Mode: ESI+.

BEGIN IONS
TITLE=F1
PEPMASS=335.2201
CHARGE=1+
201.1640 100 C15H21+
81.0699 90 C6H9+
335.2191 88 C20H31O4+ (precursor)
89.0597 85
71.0858 85 C5H11+
95.0865 81 C7H11+
109.1026 64
119.0870 62
317.2119 56 C20H29O3+ (loss of H2O)
145.1011 55 C11H13+
93.0709 54 C7H9+
126.0221 53
131.0858 50 C10H11+
133.1013 50 C10H13+
57.0704 50 C4H9+
85.1013 49
69.0702 48 C5H9+
159.1169 44 C12H15+
301.2152 43
107.0856 43 C8H11+
67.0545 41 C5H7+
105.0699 41 C8H9+
121.1015 39 C9H13+
117.0699 36 C9H9+
83.0858 33 C6H11+
299.2000 32
79.0544 32 C6H7+
271.2046 32
147.1172 32 C11H15+
99.0804 31
123.1183 30
97.1021 28
151.1140 28
123.0818 27
173.1351 27
91.0551 27 C7H7+
END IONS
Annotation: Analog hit: FA 20:4;O | [M+H-H2O]+ | delta +31.9898 | +O2. Ion formula C20H31O4+. The formula is firmer than the structure. Eluted at 308 s.

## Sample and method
Species: Mus musculus
Instrument: Q-Exactive
Preparation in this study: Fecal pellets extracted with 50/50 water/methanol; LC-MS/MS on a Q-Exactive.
Time: collection 11
Genotype: LDLR knockout
Medium: high-fat diet
Latitude and longitude as deposited: 32.84 N, 117.26 W
Material: feces
Cage: 3
Setting: On counter
Dose: 8 weeks
Treatment: room air control
Extract: 50/50 water/methanol
Project: Mouse Fecal Metabolites
